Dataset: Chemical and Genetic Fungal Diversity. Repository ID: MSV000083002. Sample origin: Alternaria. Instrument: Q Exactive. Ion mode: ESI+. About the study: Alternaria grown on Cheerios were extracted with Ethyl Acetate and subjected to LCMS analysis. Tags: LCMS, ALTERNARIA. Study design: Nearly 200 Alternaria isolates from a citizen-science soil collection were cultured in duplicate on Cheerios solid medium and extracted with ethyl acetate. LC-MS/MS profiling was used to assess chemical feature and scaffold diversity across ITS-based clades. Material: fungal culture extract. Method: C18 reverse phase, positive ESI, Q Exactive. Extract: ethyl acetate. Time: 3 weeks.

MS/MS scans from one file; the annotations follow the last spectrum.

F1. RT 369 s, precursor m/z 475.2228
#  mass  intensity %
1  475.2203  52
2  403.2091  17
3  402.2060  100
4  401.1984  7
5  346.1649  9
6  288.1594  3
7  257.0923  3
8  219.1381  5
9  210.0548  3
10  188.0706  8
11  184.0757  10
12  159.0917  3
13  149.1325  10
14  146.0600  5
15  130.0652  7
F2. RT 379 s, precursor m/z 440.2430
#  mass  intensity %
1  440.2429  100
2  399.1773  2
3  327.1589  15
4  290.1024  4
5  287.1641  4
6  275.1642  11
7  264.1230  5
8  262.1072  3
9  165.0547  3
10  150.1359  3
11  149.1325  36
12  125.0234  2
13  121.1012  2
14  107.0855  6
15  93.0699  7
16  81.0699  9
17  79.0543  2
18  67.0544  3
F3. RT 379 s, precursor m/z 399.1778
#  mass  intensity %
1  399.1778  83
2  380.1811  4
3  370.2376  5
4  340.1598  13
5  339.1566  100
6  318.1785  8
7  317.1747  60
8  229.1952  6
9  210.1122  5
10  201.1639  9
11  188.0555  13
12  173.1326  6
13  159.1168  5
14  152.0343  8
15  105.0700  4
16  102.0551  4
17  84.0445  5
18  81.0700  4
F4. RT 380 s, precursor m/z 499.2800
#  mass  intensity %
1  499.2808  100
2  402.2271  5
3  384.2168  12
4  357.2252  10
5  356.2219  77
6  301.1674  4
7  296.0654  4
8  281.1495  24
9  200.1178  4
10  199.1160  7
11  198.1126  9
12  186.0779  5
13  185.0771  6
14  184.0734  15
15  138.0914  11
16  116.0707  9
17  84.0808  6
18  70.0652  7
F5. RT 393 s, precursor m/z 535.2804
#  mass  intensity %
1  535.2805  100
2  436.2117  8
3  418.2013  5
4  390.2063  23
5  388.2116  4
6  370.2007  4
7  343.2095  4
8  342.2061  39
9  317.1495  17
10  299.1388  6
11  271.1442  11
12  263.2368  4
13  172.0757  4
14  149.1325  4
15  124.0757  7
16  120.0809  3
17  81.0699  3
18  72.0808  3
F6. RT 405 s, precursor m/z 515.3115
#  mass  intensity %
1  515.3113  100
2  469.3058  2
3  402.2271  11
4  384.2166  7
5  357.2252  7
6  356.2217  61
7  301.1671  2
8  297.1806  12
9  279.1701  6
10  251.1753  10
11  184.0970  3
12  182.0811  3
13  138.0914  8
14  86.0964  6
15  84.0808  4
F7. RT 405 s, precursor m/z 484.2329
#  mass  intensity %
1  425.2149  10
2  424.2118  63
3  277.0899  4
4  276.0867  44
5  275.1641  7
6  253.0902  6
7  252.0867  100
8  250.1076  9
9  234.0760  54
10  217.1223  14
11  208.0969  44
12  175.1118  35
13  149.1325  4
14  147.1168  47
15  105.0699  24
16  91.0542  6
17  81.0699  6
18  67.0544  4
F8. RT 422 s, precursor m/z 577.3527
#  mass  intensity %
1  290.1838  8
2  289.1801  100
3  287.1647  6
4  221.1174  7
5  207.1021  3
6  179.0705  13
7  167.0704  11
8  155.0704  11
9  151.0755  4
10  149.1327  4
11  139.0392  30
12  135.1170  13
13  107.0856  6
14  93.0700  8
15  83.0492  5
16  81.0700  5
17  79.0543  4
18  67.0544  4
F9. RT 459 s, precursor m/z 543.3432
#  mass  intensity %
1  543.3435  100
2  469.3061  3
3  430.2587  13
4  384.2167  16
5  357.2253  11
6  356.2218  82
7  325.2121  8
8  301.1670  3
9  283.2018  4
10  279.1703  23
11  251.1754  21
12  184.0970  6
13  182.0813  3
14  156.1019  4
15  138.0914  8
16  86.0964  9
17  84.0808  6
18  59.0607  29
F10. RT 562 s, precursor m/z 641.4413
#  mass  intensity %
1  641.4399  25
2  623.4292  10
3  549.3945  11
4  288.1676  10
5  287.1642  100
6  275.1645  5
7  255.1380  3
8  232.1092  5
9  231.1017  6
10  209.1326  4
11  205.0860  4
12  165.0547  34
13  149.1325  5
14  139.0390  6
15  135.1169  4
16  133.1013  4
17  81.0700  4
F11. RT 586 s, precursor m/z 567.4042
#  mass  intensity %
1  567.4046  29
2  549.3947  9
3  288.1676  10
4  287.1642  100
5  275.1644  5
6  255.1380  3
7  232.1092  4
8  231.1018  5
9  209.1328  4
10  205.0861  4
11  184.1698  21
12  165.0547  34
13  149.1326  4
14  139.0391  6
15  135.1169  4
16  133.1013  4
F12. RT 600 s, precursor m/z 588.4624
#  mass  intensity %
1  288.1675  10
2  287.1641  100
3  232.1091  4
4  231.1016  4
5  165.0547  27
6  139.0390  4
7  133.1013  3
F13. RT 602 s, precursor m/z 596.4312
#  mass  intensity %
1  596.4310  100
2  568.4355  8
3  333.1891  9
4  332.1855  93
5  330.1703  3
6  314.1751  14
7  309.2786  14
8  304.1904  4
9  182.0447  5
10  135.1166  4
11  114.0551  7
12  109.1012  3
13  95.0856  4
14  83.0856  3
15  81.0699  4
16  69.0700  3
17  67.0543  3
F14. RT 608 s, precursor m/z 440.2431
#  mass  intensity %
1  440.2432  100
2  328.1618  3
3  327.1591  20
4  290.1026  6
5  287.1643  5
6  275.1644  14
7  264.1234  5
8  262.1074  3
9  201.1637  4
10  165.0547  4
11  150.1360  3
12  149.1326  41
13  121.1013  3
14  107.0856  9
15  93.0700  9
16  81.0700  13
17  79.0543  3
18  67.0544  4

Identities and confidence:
F1 (475.2228): Ion C28H31N2O5+, likely [M+H]+ of C28H30N2O5; structure open.
F2 (440.2430): Assigned ions: 327.1589 C20H23O4+, 275.1642 C17H23O3+, 149.1325 C11H17+, 81.0699 C6H9+. Best ion formula, uncertain: C26H34NO5+. Confidence 0.65.
F3 (399.1778): Ion C21H28NaO6+, likely [M+Na]+ of C21H28O6; structure open.
F4 (499.2800): Fragments: 356.2219 C22H30NO3+, 281.1495 C14H21N2O4+. Ion C28H39N2O6+, likely [M+H]+ of C28H38N2O6; structure open. Confidence 0.94.
F5 (535.2804): Best ion formula, uncertain: C31H39N2O6+.
F6 (515.3115): Fragment formulas: 402.2271 C23H32NO5+, 356.2217 C22H30NO3+, 297.1806 C15H25N2O4+, 251.1753 C14H23N2O2+. Best ion formula, uncertain: C29H43N2O6+. Likely class: Carboxylic acids and derivatives. Confidence 0.82.
F7 (484.2329): Fragment formulas: 424.2118 C25H30NO5+, 252.0867 C12H14NO5+, 234.0760 C12H12NO4+, 147.1168 C11H15+. Composition C27H34NO7+; not identified further. Confidence 0.94.
F8 (577.3527): Assigned ions: 289.1801 C18H25O3+, 179.0705 C10H11O3+, 139.0392 C7H7O3+, 135.1170 C10H15+. Composition C36H49O6+; not identified further. Likely class: Pyrans. Confidence 0.94.
F9 (543.3432): Composition C31H47N2O6+; not identified further. Another ion of the same compound would help confirm this. Confidence 0.90.
F10 (641.4413): Level 4: C39H60O7 | [M+H]+.
F11 (567.4042): Best ion formula, uncertain: C36H55O5+.
F12 (588.4624): Fragments: 287.1641 C18H23O3+, 165.0547 C9H9O3+. Ion C36H62NO5+, likely [M+NH4]+ of C36H58O5; structure open. Confidence 0.88.
F13 (596.4312): Best ion formula, uncertain: C37H58NO5+.
F14 (440.2431): Best ion formula, uncertain: C26H34NO5+. Confidence 0.65.
